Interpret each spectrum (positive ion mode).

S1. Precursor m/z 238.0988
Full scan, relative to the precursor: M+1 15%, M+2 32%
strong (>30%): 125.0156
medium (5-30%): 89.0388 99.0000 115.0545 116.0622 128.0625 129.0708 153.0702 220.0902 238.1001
Composition C13H17ClNO+; not identified further. Retention 0.4 min. Energy setting: 53.
Peaks:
- m/z 89.0388 C7H5+ (loss of C6H12ClNO)
- m/z 99.0000 C5H4Cl+ (loss of C8H13NO)
- m/z 115.0545 C9H7+ (loss of C4H10ClNO)
- m/z 125.0156 C7H6Cl+ (loss of C6H11NO)
- m/z 128.0625 C10H8+•
- m/z 129.0708 C10H9+ (loss of C3H8ClNO)
- m/z 220.0902 C13H15ClN+ (loss of H2O)
- m/z 238.1001 C13H17ClNO+ precursor

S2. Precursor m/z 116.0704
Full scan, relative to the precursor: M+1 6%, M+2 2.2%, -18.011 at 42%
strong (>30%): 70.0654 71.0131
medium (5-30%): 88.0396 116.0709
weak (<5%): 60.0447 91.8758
Likely formula C5H9NO2 ([M+H]+, ion C5H10NO2+). Class: Carboxylic acids and derivatives. Retention 0.4 min. Energy setting: 53.
Peaks:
- m/z 60.0447 C2H6NO+ (loss of C3H4O)
- m/z 70.0654 C4H8N+ (loss of CH2O2)
- m/z 71.0131 C3H3O2+ (loss of C2H7N)
- m/z 88.0396 C3H6NO2+ (loss of C2H4)
- m/z 116.0709 C5H10NO2+ precursor
Structure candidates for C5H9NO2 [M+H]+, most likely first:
- Proline, O=C(O)C1CCCN1, p=41%
- not listed, p=59%

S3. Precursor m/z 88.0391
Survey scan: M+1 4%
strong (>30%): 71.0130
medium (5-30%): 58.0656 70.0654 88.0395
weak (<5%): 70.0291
Composition C3H6NO2+; not identified further. Retention 0.5 min. Energy setting: 53.
Peaks:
- m/z 71.0130 C3H3O2+ (loss of NH3)
- m/z 88.0395 C3H6NO2+ precursor

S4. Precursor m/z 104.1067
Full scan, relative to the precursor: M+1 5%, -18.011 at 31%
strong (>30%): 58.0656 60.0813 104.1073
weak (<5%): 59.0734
C5H14NO, seen as [M]+; assigned to Choline, C[N+](C)(C)CCO. Class: Organonitrogen compounds. Retention 0.5 min. Energy setting: 53.
Peaks:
- m/z 58.0656 C3H8N+ dimethyliminium
- m/z 60.0813 C3H10N+ protonated trimethylamine
- m/z 104.1073 C5H14NO+ precursor
Structure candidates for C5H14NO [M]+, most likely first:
- Choline, C[N+](C)(C)CCO, p=92%
- not listed, p=8%

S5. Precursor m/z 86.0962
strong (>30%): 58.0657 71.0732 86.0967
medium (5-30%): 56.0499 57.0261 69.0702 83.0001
Composition C5H12N+; not identified further. Retention 0.6 min. Energy setting: 53.
Peaks:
- m/z 56.0499 C3H6N+ (loss of C2H6)
- m/z 58.0657 C3H8N+ (loss of C2H4)
- m/z 69.0702 C5H9+ (loss of NH3)
- m/z 86.0967 C5H12N+ precursor

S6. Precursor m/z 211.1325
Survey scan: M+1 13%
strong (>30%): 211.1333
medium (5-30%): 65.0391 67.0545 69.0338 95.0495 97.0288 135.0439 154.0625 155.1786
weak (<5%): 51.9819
Composition C12H19O3+; not identified further. Class: Pyrans. Retention 0.7 min. Energy setting: 53.
Peaks:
- m/z 65.0391 C5H5+ (loss of C7H14O3)
- m/z 67.0545 C5H7+ (loss of C7H12O3)
- m/z 69.0338 C4H5O+ (loss of C8H14O2)
- m/z 95.0495 C6H7O+ (loss of C6H12O2)
- m/z 97.0288 C5H5O2+ (loss of C7H14O)
- m/z 154.0625 C8H10O3+•
- m/z 211.1333 C12H19O3+ precursor

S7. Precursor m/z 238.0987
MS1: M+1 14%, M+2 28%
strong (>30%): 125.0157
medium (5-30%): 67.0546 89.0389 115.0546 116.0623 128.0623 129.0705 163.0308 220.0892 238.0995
Tentative: Ketamine (C13H16ClNO, [M+H]+), CNC1(c2ccccc2Cl)CCCCC1=O, or a close isomer. Retention 0.8 min. Energy setting: 53.
Peaks:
- m/z 67.0546 C5H7+ (loss of C8H10ClNO)
- m/z 89.0389 C7H5+ (loss of C6H12ClNO)
- m/z 115.0546 C9H7+ (loss of C4H10ClNO)
- m/z 125.0157 C7H6Cl+ (loss of C6H11NO)
- m/z 128.0623 C10H8+•
- m/z 129.0705 C10H9+ (loss of C3H8ClNO)
- m/z 163.0308 C10H8Cl+ (loss of C3H9NO)
- m/z 238.0995 C13H17ClNO+ precursor

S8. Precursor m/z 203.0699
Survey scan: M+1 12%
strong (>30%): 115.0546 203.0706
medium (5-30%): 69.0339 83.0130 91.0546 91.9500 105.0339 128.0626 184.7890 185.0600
Composition C12H11O3+; not identified further. Retention 0.8 min. Energy setting: 53.
Peaks:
- m/z 69.0339 C4H5O+ (loss of C8H6O2)
- m/z 83.0130 C4H3O2+ (loss of C8H8O)
- m/z 91.0546 C7H7+ (loss of C5H4O3)
- m/z 105.0339 C7H5O+ (loss of C5H6O2)
- m/z 115.0546 C9H7+ (loss of C3H4O3)
- m/z 128.0626 C10H8+•
- m/z 185.0600 C12H9O2+ (loss of H2O)
- m/z 203.0706 C12H11O3+ precursor

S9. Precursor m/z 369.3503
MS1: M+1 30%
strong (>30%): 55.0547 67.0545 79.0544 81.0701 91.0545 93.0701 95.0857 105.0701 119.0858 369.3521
Composition C27H45+; not identified further. Retention 0.9 min. Energy setting: 53.
Peaks:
- m/z 55.0547 C4H7+
- m/z 67.0545 C5H7+
- m/z 79.0544 C6H7+
- m/z 81.0701 C6H9+
- m/z 91.0545 C7H7+
- m/z 93.0701 C7H9+
- m/z 95.0857 C7H11+
- m/z 105.0701 C8H9+
- m/z 119.0858 C9H11+
- m/z 369.3521 C27H45+ precursor

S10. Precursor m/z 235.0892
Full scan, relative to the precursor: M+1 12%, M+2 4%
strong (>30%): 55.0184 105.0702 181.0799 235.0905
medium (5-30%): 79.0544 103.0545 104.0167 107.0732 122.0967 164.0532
Likely formula C12H14N2OS ([M+H]+, ion C12H15N2OS+). Retention 0.9 min. Energy setting: 53.
Peaks:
- m/z 55.0184 C3H3O+ (loss of C9H12N2S)
- m/z 79.0544 C6H7+ (loss of C6H8N2OS)
- m/z 103.0545 C8H7+ (loss of C4H8N2OS)
- m/z 104.0167 C3H6NOS+ (loss of C9H9N)
- m/z 105.0702 C8H9+ (loss of C4H6N2OS)
- m/z 107.0732 C7H9N+•
- m/z 122.0967 C8H12N+ (loss of C4H3NOS)
- m/z 164.0532 C9H10NS+ (loss of C3H5NO)
- m/z 181.0799 C9H13N2S+ (loss of C3H2O)
- m/z 235.0905 C12H15N2OS+ precursor
Structure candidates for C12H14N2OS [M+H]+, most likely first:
- 2-(2,6-dimethylphenyl)imino-1,3-thiazinan-4-one, Cc1cccc(C)c1N=C1NC(=O)CCS1, p=49%
- 2-(2,4-dimethylphenyl)imino-1,3-thiazinan-4-one, Cc1ccc(N=C2NC(=O)CCS2)c(C)c1, p=13%
- not listed, p=38%

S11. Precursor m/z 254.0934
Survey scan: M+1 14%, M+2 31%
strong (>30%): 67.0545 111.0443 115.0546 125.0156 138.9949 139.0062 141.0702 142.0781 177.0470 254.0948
Likely formula C13H16ClNO2 ([M+H]+, ion C13H17ClNO2+). Retention 1.0 min. Energy setting: 53.
Peaks:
- m/z 67.0545 C5H7+ (loss of C8H10ClNO2)
- m/z 111.0443 C6H7O2+ (loss of C7H10ClN)
- m/z 115.0546 C9H7+ (loss of C4H10ClNO2)
- m/z 125.0156 C7H6Cl+ (loss of C6H11NO2)
- m/z 138.9949 C7H4ClO+ (loss of C6H13NO)
- m/z 141.0702 C11H9+ (loss of C2H8ClNO2)
- m/z 142.0781 C11H10+•
- m/z 177.0470 C11H10Cl+ (loss of C2H7NO2)
- m/z 254.0948 C13H17ClNO2+ precursor
Structure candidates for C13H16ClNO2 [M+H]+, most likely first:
- Cyclohexanone, 2-(2-chlorophenyl)-6-hydroxy-2-(methylamino), CNC1(c2ccccc2Cl)CCCC(O)C1=O, p=35%
- CNC1(c2ccccc2Cl)CCC(O)CC1=O, p=12%
- not listed, p=53%

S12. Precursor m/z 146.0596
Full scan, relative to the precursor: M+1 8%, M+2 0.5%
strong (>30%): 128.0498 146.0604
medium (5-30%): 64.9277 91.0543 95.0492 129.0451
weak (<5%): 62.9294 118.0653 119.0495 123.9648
Composition C9H8NO+; not identified further. May be an in-source fragment. Retention 1.0 min. Energy setting: 53.
Peaks:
- m/z 91.0543 C7H7+ (loss of C2HNO)
- m/z 119.0495 C8H7O+ (loss of HCN)
- m/z 128.0498 C9H6N+ (loss of H2O)
- m/z 146.0604 C9H8NO+ precursor

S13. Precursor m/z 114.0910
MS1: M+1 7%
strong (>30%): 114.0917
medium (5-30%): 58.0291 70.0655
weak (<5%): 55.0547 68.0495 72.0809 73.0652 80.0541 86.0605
Composition C6H12NO+; not identified further. Retention 1.1 min. Energy setting: 53.
Peaks:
- m/z 55.0547 C4H7+ (loss of C2H5NO)
- m/z 58.0291 C2H4NO+ (loss of C4H8)
- m/z 68.0495 C4H6N+ (loss of C2H6O)
- m/z 70.0655 C4H8N+ (loss of C2H4O)
- m/z 72.0809 C4H10N+ (loss of C2H2O)
- m/z 73.0652 C4H9O+ (loss of C2H3N)
- m/z 86.0605 C4H8NO+ (loss of C2H4)
- m/z 114.0917 C6H12NO+ precursor

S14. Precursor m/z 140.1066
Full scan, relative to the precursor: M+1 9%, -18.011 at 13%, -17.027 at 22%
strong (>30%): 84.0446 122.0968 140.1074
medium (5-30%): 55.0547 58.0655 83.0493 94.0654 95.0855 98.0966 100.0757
Composition C8H14NO+; not identified further. Retention 1.1 min. Energy setting: 53.
Peaks:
- m/z 55.0547 C4H7+ (loss of C4H7NO)
- m/z 58.0655 C3H8N+ (loss of C5H6O)
- m/z 83.0493 C5H7O+ (loss of C3H7N)
- m/z 84.0446 C4H6NO+ (loss of C4H8)
- m/z 94.0654 C6H8N+ (loss of C2H6O)
- m/z 95.0855 C7H11+ (loss of CH3NO)
- m/z 98.0966 C6H12N+ (loss of C2H2O)
- m/z 100.0757 C5H10NO+ (loss of C3H4)
- m/z 122.0968 C8H12N+ (loss of H2O)
- m/z 140.1074 C8H14NO+ precursor

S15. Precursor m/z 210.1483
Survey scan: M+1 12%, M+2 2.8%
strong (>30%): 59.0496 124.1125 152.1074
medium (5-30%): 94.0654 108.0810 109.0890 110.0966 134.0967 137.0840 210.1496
Composition C12H20NO2+; not identified further. Retention 1.1 min. Energy setting: 53.
Peaks:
- m/z 59.0496 C3H7O+ (loss of C9H13NO)
- m/z 94.0654 C6H8N+ (loss of C6H12O2)
- m/z 108.0810 C7H10N+ (loss of C5H10O2)
- m/z 110.0966 C7H12N+ (loss of C5H8O2)
- m/z 124.1125 C8H14N+ (loss of C4H6O2)
- m/z 134.0967 C9H12N+ (loss of C3H8O2)
- m/z 137.0840 C8H11NO+•
- m/z 152.1074 C9H14NO+ (loss of C3H6O)
- m/z 210.1496 C12H20NO2+ precursor

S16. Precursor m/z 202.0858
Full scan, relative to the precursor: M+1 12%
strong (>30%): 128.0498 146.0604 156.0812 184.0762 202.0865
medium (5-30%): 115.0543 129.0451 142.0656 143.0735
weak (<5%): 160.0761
Ion C12H12NO2+; neutral C12H11NO2, RDBE 8; structure open. Retention 1.1 min. Energy setting: 53.
Peaks:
- m/z 115.0543 C9H7+ (loss of C3H5NO2)
- m/z 128.0498 C9H6N+ (loss of C3H6O2)
- m/z 142.0656 C10H8N+ (loss of C2H4O2)
- m/z 143.0735 C10H9N+•
- m/z 146.0604 C9H8NO+ (loss of C3H4O)
- m/z 156.0812 C11H10N+ (loss of CH2O2)
- m/z 160.0761 C10H10NO+ (loss of C2H2O)
- m/z 184.0762 C12H10NO+ (loss of H2O)
- m/z 202.0865 C12H12NO2+ precursor

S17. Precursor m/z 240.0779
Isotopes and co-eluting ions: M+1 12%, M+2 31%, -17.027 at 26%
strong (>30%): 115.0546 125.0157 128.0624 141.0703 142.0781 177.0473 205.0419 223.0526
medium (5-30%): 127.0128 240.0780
Composition C12H15ClNO2+; not identified further. Class: Benzene and substituted derivatives. Retention 1.1 min. Energy setting: 53.
Peaks:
- m/z 115.0546 C9H7+ (loss of C3H8ClNO2)
- m/z 125.0157 C7H6Cl+ (loss of C5H9NO2)
- m/z 128.0624 C10H8+•
- m/z 141.0703 C11H9+ (loss of CH6ClNO2)
- m/z 142.0781 C11H10+•
- m/z 177.0473 C11H10Cl+ (loss of CH5NO2)
- m/z 205.0419 C12H10ClO+ (loss of H2O + NH3)
- m/z 223.0526 C12H12ClO2+ (loss of NH3)
- m/z 240.0780 C12H15ClNO2+ precursor

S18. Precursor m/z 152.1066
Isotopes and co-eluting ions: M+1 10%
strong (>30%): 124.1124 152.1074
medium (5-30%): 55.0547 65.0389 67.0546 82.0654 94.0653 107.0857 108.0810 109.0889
Composition C9H14NO+; not identified further. Retention 1.1 min. Energy setting: 53.
Peaks:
- m/z 55.0547 C4H7+ (loss of C5H7NO)
- m/z 65.0389 C5H5+ (loss of C4H9NO)
- m/z 67.0546 C5H7+ (loss of C4H7NO)
- m/z 82.0654 C5H8N+ (loss of C4H6O)
- m/z 94.0653 C6H8N+ (loss of C3H6O)
- m/z 107.0857 C8H11+ (loss of CH3NO)
- m/z 108.0810 C7H10N+ (loss of C2H4O)
- m/z 124.1124 C8H14N+ (loss of CO)
- m/z 152.1074 C9H14NO+ precursor

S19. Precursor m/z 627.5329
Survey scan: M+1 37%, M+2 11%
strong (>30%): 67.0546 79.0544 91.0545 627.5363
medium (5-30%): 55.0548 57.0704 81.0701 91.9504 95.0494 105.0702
The ion is best explained as C41H71O4+. Retention 1.1 min. Energy setting: 53.
Peaks:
- m/z 55.0548 C4H7+
- m/z 57.0704 C4H9+
- m/z 67.0546 C5H7+
- m/z 79.0544 C6H7+
- m/z 81.0701 C6H9+
- m/z 91.0545 C7H7+
- m/z 95.0494 C6H7O+
- m/z 105.0702 C8H9+
- m/z 627.5363 C41H71O4+ precursor

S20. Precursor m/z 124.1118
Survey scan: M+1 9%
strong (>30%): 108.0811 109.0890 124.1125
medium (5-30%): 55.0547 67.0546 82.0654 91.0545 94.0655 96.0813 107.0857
Composition C8H14N+; not identified further. Retention 1.2 min. Energy setting: 53.
Peaks:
- m/z 55.0547 C4H7+ (loss of C4H7N)
- m/z 67.0546 C5H7+ (loss of C3H7N)
- m/z 82.0654 C5H8N+ (loss of C3H6)
- m/z 94.0655 C6H8N+ (loss of C2H6)
- m/z 96.0813 C6H10N+ (loss of C2H4)
- m/z 107.0857 C8H11+ (loss of NH3)
- m/z 108.0811 C7H10N+ (loss of CH4)
- m/z 124.1125 C8H14N+ precursor

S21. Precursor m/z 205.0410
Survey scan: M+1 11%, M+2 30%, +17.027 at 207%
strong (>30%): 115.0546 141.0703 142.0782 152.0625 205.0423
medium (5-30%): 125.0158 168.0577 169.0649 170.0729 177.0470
Composition C12H10ClO+; not identified further. May be an in-source fragment. Retention 1.2 min. Energy setting: 53.
Peaks:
- m/z 115.0546 C9H7+ (loss of C3H3ClO)
- m/z 125.0158 C7H6Cl+ (loss of C5H4O)
- m/z 141.0703 C11H9+ (loss of CHClO)
- m/z 142.0782 C11H10+•
- m/z 152.0625 C12H8+•
- m/z 169.0649 C12H9O+ (loss of HCl)
- m/z 170.0729 C12H10O+•
- m/z 177.0470 C11H10Cl+ (loss of CO)
- m/z 205.0423 C12H10ClO+ precursor

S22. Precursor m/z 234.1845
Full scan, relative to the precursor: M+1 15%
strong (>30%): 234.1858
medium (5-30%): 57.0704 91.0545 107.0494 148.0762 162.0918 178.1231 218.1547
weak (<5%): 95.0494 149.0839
Likely formula C15H23NO ([M+H]+, ion C15H24NO+). Retention 1.2 min. Energy setting: 53.
Peaks:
- m/z 57.0704 C4H9+ (loss of C11H15NO)
- m/z 91.0545 C7H7+ (loss of C8H17NO)
- m/z 95.0494 C6H7O+ (loss of C9H17N)
- m/z 107.0494 C7H7O+ (loss of C8H17N)
- m/z 148.0762 C9H10NO+ (loss of C6H14)
- m/z 149.0839 C9H11NO+•
- m/z 162.0918 C10H12NO+ (loss of C5H12)
- m/z 178.1231 C11H16NO+ (loss of C4H8)
- m/z 218.1547 C14H20NO+ (loss of CH4)
- m/z 234.1858 C15H24NO+ precursor
Structure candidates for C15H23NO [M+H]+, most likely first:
- 2,6-ditert-butyl-4-methanimidoylphenol, CC(C)(C)c1cc(C=N)cc(C(C)(C)C)c1O, p=14%
- not listed, p=86%

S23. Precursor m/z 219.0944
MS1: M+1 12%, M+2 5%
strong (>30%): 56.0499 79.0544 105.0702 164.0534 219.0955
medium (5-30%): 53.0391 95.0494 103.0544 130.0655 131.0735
Likely formula C12H14N2S ([M+H]+, ion C12H15N2S+). Retention 1.2 min. Energy setting: 53.
Peaks:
- m/z 53.0391 C4H5+ (loss of C8H10N2S)
- m/z 56.0499 C3H6N+ (loss of C9H9NS)
- m/z 79.0544 C6H7+ (loss of C6H8N2S)
- m/z 103.0544 C8H7+ (loss of C4H8N2S)
- m/z 105.0702 C8H9+ (loss of C4H6N2S)
- m/z 130.0655 C9H8N+ (loss of C3H7NS)
- m/z 131.0735 C9H9N+•
- m/z 164.0534 C9H10NS+ (loss of C3H5N)
- m/z 219.0955 C12H15N2S+ precursor
Structure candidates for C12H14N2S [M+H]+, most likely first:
- C#CCNC(=S)Nc1c(C)cccc1C (in silico), p=13%
- not listed, p=87%

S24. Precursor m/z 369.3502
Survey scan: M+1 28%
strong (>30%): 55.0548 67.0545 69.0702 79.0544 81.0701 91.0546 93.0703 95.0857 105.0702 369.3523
Composition C27H45+; not identified further. Retention 1.3 min. Energy setting: 53.
Peaks:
- m/z 55.0548 C4H7+
- m/z 67.0545 C5H7+
- m/z 69.0702 C5H9+
- m/z 79.0544 C6H7+
- m/z 81.0701 C6H9+
- m/z 91.0546 C7H7+
- m/z 93.0703 C7H9+
- m/z 95.0857 C7H11+
- m/z 105.0702 C8H9+
- m/z 369.3523 C27H45+ precursor

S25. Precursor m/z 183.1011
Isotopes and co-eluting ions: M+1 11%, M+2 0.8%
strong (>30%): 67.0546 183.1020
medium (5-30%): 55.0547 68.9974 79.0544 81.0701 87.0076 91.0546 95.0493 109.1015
Composition C10H15O3+; not identified further. Retention 1.3 min. Energy setting: 53.
Peaks:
- m/z 55.0547 C4H7+ (loss of C6H8O3)
- m/z 67.0546 C5H7+ (loss of C5H8O3)
- m/z 68.9974 C3HO2+ (loss of C7H14O)
- m/z 79.0544 C6H7+ (loss of C4H8O3)
- m/z 81.0701 C6H9+ (loss of C4H6O3)
- m/z 87.0076 C3H3O3+ (loss of C7H12)
- m/z 91.0546 C7H7+ (loss of C3H8O3)
- m/z 95.0493 C6H7O+ (loss of C4H8O2)
- m/z 109.1015 C8H13+ (loss of C2H2O3)
- m/z 183.1020 C10H15O3+ precursor

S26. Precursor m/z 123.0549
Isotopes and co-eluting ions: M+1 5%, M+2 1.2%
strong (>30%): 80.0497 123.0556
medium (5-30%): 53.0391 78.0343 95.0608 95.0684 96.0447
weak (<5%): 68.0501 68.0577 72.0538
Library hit: Nicotinamide; C6H6N2O; [M+H]+; NC(=O)c1cccnc1. Ambiguous: Isonicotinamide (NC(=O)c1ccncc1) fits too. Retention 1.3 min. Energy setting: 53.
Peaks:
- m/z 53.0391 C4H5+ (loss of C2H2N2O)
- m/z 68.0501 C4H6N+ (loss of C2HNO)
- m/z 78.0343 C5H4N+ (loss of CH3NO)
- m/z 80.0497 C5H6N+ (loss of HNCO)
- m/z 96.0447 C5H6NO+ (loss of HCN)
- m/z 123.0556 C6H7N2O+ precursor

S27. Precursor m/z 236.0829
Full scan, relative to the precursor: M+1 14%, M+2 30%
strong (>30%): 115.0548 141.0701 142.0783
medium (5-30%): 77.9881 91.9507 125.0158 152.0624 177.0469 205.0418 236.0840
Composition C13H15ClNO+; not identified further. Class: Benzene and substituted derivatives. Retention 1.3 min. Energy setting: 53.
Peaks:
- m/z 115.0548 C9H7+ (loss of C4H8ClNO)
- m/z 125.0158 C7H6Cl+ (loss of C6H9NO)
- m/z 141.0701 C11H9+ (loss of C2H6ClNO)
- m/z 142.0783 C11H10+•
- m/z 152.0624 C12H8+•
- m/z 177.0469 C11H10Cl+ (loss of C2H5NO)
- m/z 205.0418 C12H10ClO+ (loss of CH5N)
- m/z 236.0840 C13H15ClNO+ precursor

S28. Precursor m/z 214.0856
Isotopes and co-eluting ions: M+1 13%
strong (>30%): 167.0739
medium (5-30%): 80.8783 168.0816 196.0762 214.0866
Likely formula C13H11NO2 ([M+H]+, ion C13H12NO2+). Retention 1.3 min. Energy setting: 53.
Peaks:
- m/z 167.0739 C12H9N+•
- m/z 168.0816 C12H10N+ (loss of CH2O2)
- m/z 196.0762 C13H10NO+ (loss of H2O)
- m/z 214.0866 C13H12NO2+ precursor
Structure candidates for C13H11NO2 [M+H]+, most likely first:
- 1-quinolin-2-ylcyclopropane-1-carboxylic acid, O=C(O)C1(c2ccc3ccccc3n2)CC1, p=10%
- N-phenylanthranilic acid, O=C(O)c1ccccc1Nc1ccccc1, p=8%
- not listed, p=82%

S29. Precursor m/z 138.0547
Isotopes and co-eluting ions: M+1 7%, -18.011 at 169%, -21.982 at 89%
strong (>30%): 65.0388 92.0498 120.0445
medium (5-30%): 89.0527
Composition C7H8NO2+; not identified further. Retention 1.3 min. Energy setting: 53.
Peaks:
- m/z 65.0388 C5H5+ (loss of C2H3NO2)
- m/z 92.0498 C6H6N+ (loss of CH2O2)
- m/z 120.0445 C7H6NO+ (loss of H2O)

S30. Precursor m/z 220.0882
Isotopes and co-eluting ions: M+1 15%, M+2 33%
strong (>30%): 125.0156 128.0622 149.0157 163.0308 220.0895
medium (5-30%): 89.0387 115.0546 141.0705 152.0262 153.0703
Composition C13H15ClN+; not identified further. Retention 1.3 min. Energy setting: 53.
Peaks:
- m/z 89.0387 C7H5+ (loss of C6H10ClN)
- m/z 115.0546 C9H7+ (loss of C4H8ClN)
- m/z 125.0156 C7H6Cl+ (loss of C6H9N)
- m/z 128.0622 C10H8+•
- m/z 141.0705 C11H9+ (loss of C2H6ClN)
- m/z 149.0157 C9H6Cl+ (loss of C4H9N)
- m/z 152.0262 C8H7ClN+ (loss of C5H8)
- m/z 163.0308 C10H8Cl+ (loss of C3H7N)
- m/z 220.0895 C13H15ClN+ precursor

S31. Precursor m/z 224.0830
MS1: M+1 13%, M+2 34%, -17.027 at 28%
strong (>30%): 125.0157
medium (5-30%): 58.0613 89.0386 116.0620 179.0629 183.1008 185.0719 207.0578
Composition C12H15ClNO+; not identified further. Class: Benzene and substituted derivatives. Retention 1.3 min. Energy setting: 53.
Peaks:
- m/z 89.0386 C7H5+ (loss of C5H10ClNO)
- m/z 116.0620 C9H8+•
- m/z 125.0157 C7H6Cl+ (loss of C5H9NO)
- m/z 179.0629 C11H12Cl+ (loss of CH3NO)
- m/z 207.0578 C12H12ClO+ (loss of NH3)

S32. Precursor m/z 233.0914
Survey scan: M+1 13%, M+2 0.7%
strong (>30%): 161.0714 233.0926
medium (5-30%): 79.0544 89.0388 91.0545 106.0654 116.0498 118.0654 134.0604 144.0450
Likely formula C12H12N2O3 ([M+H]+, ion C12H13N2O3+). Retention 1.4 min. Energy setting: 53.
Peaks:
- m/z 79.0544 C6H7+ (loss of C6H6N2O3)
- m/z 89.0388 C7H5+ (loss of C5H8N2O3)
- m/z 91.0545 C7H7+ (loss of C5H6N2O3)
- m/z 106.0654 C7H8N+ (loss of C5H5NO3)
- m/z 116.0498 C8H6N+ (loss of C4H7NO3)
- m/z 118.0654 C8H8N+ (loss of C4H5NO3)
- m/z 134.0604 C8H8NO+ (loss of C4H5NO2)
- m/z 144.0450 C9H6NO+ (loss of C3H7NO2)
- m/z 161.0714 C9H9N2O+ (loss of C3H4O2)
- m/z 233.0926 C12H13N2O3+ precursor
Structure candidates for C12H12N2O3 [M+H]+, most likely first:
- 3-(8-methyl-4-oxoquinazolin-3-yl)propanoic acid, Cc1cccc2c(=O)n(CCC(=O)O)cnc12, p=44%
- 3-(6-methyl-4-oxoquinazolin-3-yl)propanoic acid, Cc1ccc2ncn(CCC(=O)O)c(=O)c2c1, p=6%
- 3-(5-methyl-4-oxoquinazolin-3-yl)propanoic acid, Cc1cccc2ncn(CCC(=O)O)c(=O)c12, p=4%
- not listed, p=46%

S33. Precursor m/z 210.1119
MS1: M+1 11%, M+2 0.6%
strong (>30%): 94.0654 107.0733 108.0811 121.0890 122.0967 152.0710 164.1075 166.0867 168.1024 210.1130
Likely formula C11H15NO3 ([M+H]+, ion C11H16NO3+). Retention 1.4 min. Energy setting: 53.
Peaks:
- m/z 94.0654 C6H8N+ (loss of C5H8O3)
- m/z 107.0733 C7H9N+•
- m/z 108.0811 C7H10N+ (loss of C4H6O3)
- m/z 121.0890 C8H11N+•
- m/z 122.0967 C8H12N+ (loss of C3H4O3)
- m/z 152.0710 C8H10NO2+ (loss of C3H6O)
- m/z 164.1075 C10H14NO+ (loss of CH2O2)
- m/z 166.0867 C9H12NO2+ (loss of C2H4O)
- m/z 168.1024 C9H14NO2+ (loss of C2H2O)
- m/z 210.1130 C11H16NO3+ precursor

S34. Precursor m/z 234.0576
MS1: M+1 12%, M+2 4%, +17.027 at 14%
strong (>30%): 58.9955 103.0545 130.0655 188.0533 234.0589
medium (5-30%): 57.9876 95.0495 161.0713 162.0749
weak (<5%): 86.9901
Likely formula C12H11NO2S ([M+H]+, ion C12H12NO2S+). Retention 1.4 min. Energy setting: 53.
Peaks:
- m/z 58.9955 C2H3S+ (loss of C10H9NO2)
- m/z 86.9901 C3H3OS+ (loss of C9H9NO)
- m/z 95.0495 C6H7O+ (loss of C6H5NOS)
- m/z 103.0545 C8H7+ (loss of C4H5NO2S)
- m/z 130.0655 C9H8N+ (loss of C3H4O2S)
- m/z 188.0533 C11H10NS+ (loss of CH2O2)
- m/z 234.0589 C12H12NO2S+ precursor
Structure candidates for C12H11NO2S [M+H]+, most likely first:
- O=C(O)C1CSC(C=Cc2ccccc2)=N1 (in silico), p=11%
- not listed, p=89%

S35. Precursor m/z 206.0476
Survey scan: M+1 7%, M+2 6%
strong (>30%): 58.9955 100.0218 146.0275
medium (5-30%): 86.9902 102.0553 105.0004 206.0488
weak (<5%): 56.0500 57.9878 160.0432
Composition C7H12NO4S+; not identified further. Retention 1.4 min. Energy setting: 53.
Peaks:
- m/z 58.9955 C2H3S+ (loss of C5H9NO4)
- m/z 86.9902 C3H3OS+ (loss of C4H9NO3)
- m/z 100.0218 C4H6NS+ (loss of C3H6O4)
- m/z 102.0553 C4H8NO2+ (loss of C3H4O2S)
- m/z 105.0004 C3H5O2S+ (loss of C4H7NO2)
- m/z 146.0275 C5H8NO2S+ (loss of C2H4O2)
- m/z 160.0432 C6H10NO2S+ (loss of CH2O2)
- m/z 206.0488 C7H12NO4S+ precursor

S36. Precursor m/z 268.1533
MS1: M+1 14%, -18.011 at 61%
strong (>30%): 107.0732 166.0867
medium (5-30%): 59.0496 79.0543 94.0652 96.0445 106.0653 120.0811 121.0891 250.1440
Tentative composition C14H22NO4+. Another ion of the same compound would help confirm this. Retention 1.4 min. Energy setting: 53.
Peaks:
- m/z 59.0496 C3H7O+
- m/z 79.0543 C6H7+ (loss of C8H15NO4)
- m/z 94.0652 C6H8N+ (loss of C8H14O4)
- m/z 96.0445 C5H6NO+ (loss of C9H16O3)
- m/z 106.0653 C7H8N+ (loss of C7H14O4)
- m/z 107.0732 C7H9N+•
- m/z 120.0811 C8H10N+ (loss of C6H12O4)
- m/z 121.0891 C8H11N+•
- m/z 166.0867 C9H12NO2+ (loss of C5H10O2)
- m/z 250.1440 C14H20NO3+ (loss of H2O)

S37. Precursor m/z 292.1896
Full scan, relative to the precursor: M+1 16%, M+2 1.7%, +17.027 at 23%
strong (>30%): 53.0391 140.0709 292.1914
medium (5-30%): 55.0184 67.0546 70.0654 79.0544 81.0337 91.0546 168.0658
Formula C17H25NO3 ([M+H]+), rings plus double bonds: 6. No structure assigned. Retention 1.4 min. Energy setting: 53.
Peaks:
- m/z 53.0391 C4H5+
- m/z 55.0184 C3H3O+
- m/z 67.0546 C5H7+
- m/z 70.0654 C4H8N+
- m/z 79.0544 C6H7+
- m/z 81.0337 C5H5O+
- m/z 91.0546 C7H7+
- m/z 140.0709 C7H10NO2+ (loss of C10H16O)
- m/z 168.0658 C8H10NO3+ (loss of C9H16)
- m/z 292.1914 C17H26NO3+ precursor

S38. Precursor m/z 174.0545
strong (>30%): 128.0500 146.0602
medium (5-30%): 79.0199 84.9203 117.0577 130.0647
Composition C10H8NO2+; not identified further. Retention 1.4 min. Energy setting: 53.
Peaks:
- m/z 117.0577 C8H7N+•
- m/z 128.0500 C9H6N+ (loss of CH2O2)
- m/z 130.0647 C9H8N+ (loss of CO2)
- m/z 146.0602 C9H8NO+ (loss of CO)
Structure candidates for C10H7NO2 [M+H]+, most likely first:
- Quinoline-3-carboxylic acid, O=C(O)c1cnc2ccccc2c1, p=30%
- 4-quinolinecarboxylic acid, O=C(O)c1ccnc2ccccc12, p=6%
- not listed, p=64%

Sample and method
Organism or sample type: Rattus norvegicus
Mass spectrometer: Thermo Q Exactive Orbitrap
Treatment: fluoxetine
Dose: 15 mg/kg/day
Health: control (group housed)
Time: 3 weeks treatment
Material: serum
Sample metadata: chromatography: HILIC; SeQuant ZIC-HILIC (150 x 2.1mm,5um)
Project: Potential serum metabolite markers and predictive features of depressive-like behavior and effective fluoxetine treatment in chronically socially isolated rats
